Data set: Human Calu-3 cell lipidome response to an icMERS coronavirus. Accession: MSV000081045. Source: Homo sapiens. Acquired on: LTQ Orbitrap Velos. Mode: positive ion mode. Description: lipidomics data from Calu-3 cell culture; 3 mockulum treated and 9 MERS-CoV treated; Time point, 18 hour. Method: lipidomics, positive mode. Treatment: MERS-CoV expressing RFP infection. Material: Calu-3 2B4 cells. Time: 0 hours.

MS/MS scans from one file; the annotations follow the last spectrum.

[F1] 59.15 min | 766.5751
91.0538 12 C7H7+
93.0695 11 C7H9+
95.0853 15 C7H11+
105.0697 11 C8H9+
107.0854 10 C8H11+
119.0854 16 C9H11+
121.1011 13 C9H13+
129.0546 10 C6H9O3+
131.0854 9 C10H11+
133.1012 15 C10H13+
146.9817 22
184.0733 100 C5H15NO4P+
185.0769 15
186.0776 13
203.1795 17 C15H23+
308.3312 27 C21H42N+
361.2735 69 C23H37O3+
378.2763 9 C19H41NO4P+
389.3047 49 C25H41O3+
406.3080 35 C21H45NO4P+
668.4748 14 C38H69O7P+•
707.4998 12 C41H72O7P+ (C3H9N lost)
[F2] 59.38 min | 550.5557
95.0853 1
97.1010 2
109.1011 1
184.0735 5
266.2843 100 C18H36N+
284.2947 53 C18H38NO+
532.5447 76 C36H70NO+ (H2O lost)
550.5511 13 C36H72NO2+ (precursor)
[F3] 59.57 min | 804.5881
91.0539 27 C7H7+
93.0696 27 C7H9+
95.0852 27 C7H11+
105.0697 22 C8H9+
107.0854 19 C8H11+
109.1011 16 C8H13+
117.0698 18 C9H9+
119.0855 28 C9H11+
121.1012 24 C9H13+
131.0856 27 C10H11+
133.1012 19 C10H13+
145.1012 20 C11H13+
184.0734 100 C5H15NO4P+
294.3154 28 C20H40N+
348.3632 19 C24H46N+
359.2580 70 C23H35O3+
387.2892 94 C25H39O3+
392.2923 35 C20H43NO4P+
413.3052 89 C27H41O3+
418.3082 23 C22H45NO4P+
446.3395 33 C24H49NO4P+
605.5503 76 C39H73O4+ (C8H10NO3P lost)
[F4] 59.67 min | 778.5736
91.0540 5 C7H7+
93.0696 6 C7H9+
95.0853 6 C7H11+
105.0698 5 C8H9+
107.0855 4
119.0856 6 C9H11+
120.9661 3
121.1011 5 C9H13+
131.0857 5 C10H11+
133.1012 5 C10H13+
135.1169 3
145.1014 4
147.1168 3
164.0082 4
184.0735 18 C5H15NO4P+
185.0769 3
294.3155 13 C20H40N+
359.2581 10 C23H35O3+
387.2894 100 C25H39O3+
392.2922 22 C20H43NO4P+
420.3243 4
734.5168 3
[F5] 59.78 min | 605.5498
93.0696 6 C7H9+
95.0853 45 C7H11+
97.1009 27 C7H13+
107.0855 6 C8H11+
109.1010 33 C8H13+
111.1168 16 C8H15+
121.1012 19 C9H13+
123.1169 16 C9H15+
125.1327 3 C9H17+
135.1169 21 C10H15+
137.1326 8 C10H17+
149.1325 11 C11H17+
151.1482 5 C11H19+
153.1275 4 C10H17O+
163.1487 4 C12H19+
165.1639 4 C12H21+
247.2425 9 C18H31+
249.2582 2 C18H33+
265.2526 21 C18H33O+
267.2682 8 C18H35O+
341.3045 5 C21H41O3+
605.5503 100 C39H73O4+ (precursor)
[F6] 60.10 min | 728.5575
93.0693 2
95.0853 7 C7H11+
97.1009 3
107.0854 2
109.1010 5 C8H13+
121.1010 5 C9H13+
123.1164 3
135.1167 3
146.9819 6
149.1318 3
163.1482 2
184.0728 2
245.2290 2
247.2408 2
265.2527 4
292.3001 7 C20H38N+
294.3149 8 C20H40N+
337.2738 58 C21H37O3+
339.2890 100 C21H39O3+
365.3040 9 C23H41O3+
390.2764 18 C20H41NO4P+
392.2915 10 C20H43NO4P+
[F7] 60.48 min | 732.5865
95.0853 5 C7H11+
97.1009 3
109.1011 3
121.1012 3
124.9997 3
135.1169 3
184.0734 100 C5H15NO4P+
266.2843 5 C18H36N+
267.2877 5
295.3178 2
339.2895 16 C21H39O3+
340.2929 25
341.2957 15
364.2612 5 C18H39NO4P+
365.2648 8
366.2674 4
367.3210 27 C23H43O3+
368.3243 49
369.3268 36
392.2928 2
393.2959 4
394.2987 2
[F8] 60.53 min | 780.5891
91.0539 2
93.0696 4 C7H9+
95.0853 5 C7H11+
105.0698 3
107.0855 3
109.1010 3
119.0855 3
121.1012 5 C9H13+
131.0855 2
133.1013 3
135.1169 3
145.1013 2
147.1170 2
149.1325 1
161.1327 1
203.1795 1
294.3155 11 C20H40N+
307.2993 1
312.3267 1
389.3053 100 C25H41O3+
392.2923 20 C20H43NO4P+
466.3286 1
[F9] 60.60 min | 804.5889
91.0540 6 C7H7+
93.0696 8 C7H9+
95.0853 5 C7H11+
107.0855 5 C8H11+
109.1010 3
117.0698 3
119.0855 6 C9H11+
121.1012 4 C9H13+
131.0856 5 C10H11+
133.1013 5 C10H13+
135.1169 2
145.1013 4 C11H13+
147.1169 3
159.1169 3
164.0083 3
171.1167 2
184.0734 61 C5H15NO4P+
185.0769 8
322.3468 15 C22H44N+
385.2740 100 C25H37O3+
420.3241 25
605.5500 3
[F10] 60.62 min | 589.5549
91.0536 6 C7H7+
93.0696 30 C7H9+
95.0852 63 C7H11+
97.0646 31 C6H9O+
97.1009 33 C7H13+
107.0856 27 C8H11+
109.1011 37 C8H13+
111.0804 5 C7H11O+
111.1167 17 C8H15+
121.1011 54 C9H13+
123.1170 19 C9H15+
135.1169 41 C10H15+
137.1321 6 C10H17+
149.1323 19 C11H17+
151.1481 5 C11H19+
163.1485 6 C12H19+
247.2436 5
265.2515 7 C18H33O+
279.2681 37 C19H35O+
307.2994 100 C21H39O+
571.5454 13 C39H71O2+ (H2O lost)
589.5604 20 C39H73O3+ (precursor)
[F11] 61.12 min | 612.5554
95.0852 10 C7H11+
121.1008 8 C9H13+
149.0446 13 C5H9O5+
221.0836 12
264.2685 100 C18H34N+
266.2829 10 C18H36N+
281.0524 8
284.2939 11 C18H38NO+
285.0105 17
287.0077 8
301.0590 8
313.2739 19 C19H37O3+
339.2883 19 C21H39O3+
355.0744 9
356.0723 9
357.0678 14
384.3864 10
402.9818 10
412.4153 18 C26H54NO2+
440.4457 31 C28H58NO2+ (C9H16O3 lost)
482.4939 11 C31H64NO2+ (C6H10O3 lost)
594.5746 10
[F12] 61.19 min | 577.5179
93.0696 14 C7H9+
95.0853 100 C7H11+
97.0646 3
97.1009 42 C7H13+
107.0854 14 C8H11+
109.1010 67 C8H13+
111.0803 4
111.1167 15 C8H15+
121.1011 31 C9H13+
123.1168 26 C9H15+
125.0960 3
135.1169 30 C10H15+
137.1325 10 C10H17+
139.1118 3
149.1324 15 C11H17+
151.1480 7 C11H19+
163.1482 6 C12H19+
165.1637 5 C12H21+
239.2370 6 C16H31O+
247.2422 6 C18H31+
265.2523 10 C18H33O+
577.5185 17 C37H69O4+ (precursor)

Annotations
F1 (766.5751): Ion formula C44H81NO7P+; adduct and structure open. Class: Glycerophospholipids. Estimated probability 1.00.
F2 (550.5557): Ion formula C36H72NO2+; adduct and structure open.
F3 (804.5881): Ion formula C47H83NO7P+; adduct and structure open. Estimated probability 0.94.
F4 (778.5736): Ion formula C45H81NO7P+; adduct and structure open. Class: Glycerophospholipids. Estimated probability 1.00.
F5 (605.5498): Ion C39H73O4+, likely [M+H-H2O]+ of C39H74O5; structure open. Class: Glycerolipids. Estimated probability 0.95.
F6 (728.5575): Ion C41H79NO7P+, likely [M+H]+ of C41H78NO7P; structure open. Class: Glycerophospholipids. Estimated probability 0.99.
F7 (732.5865): Lipid: PC O-33:1 (C41H82NO7P, [M+H]+).
F8 (780.5891): Ion formula C45H83NO7P+; adduct and structure open. Class: Glycerophospholipids. Estimated probability 1.00.
F9 (804.5889): Ion formula C47H83NO7P+; adduct and structure open. Class: Glycerophospholipids.
F10 (589.5549): Ion formula C39H73O3+; adduct and structure open.
F11 (612.5554): Ion formula C37H74NO5+; adduct and structure open. Class: Glycerolipids. Estimated probability 1.00.
F12 (577.5179): Ion formula C37H69O4+; adduct and structure open. Estimated probability 1.00.
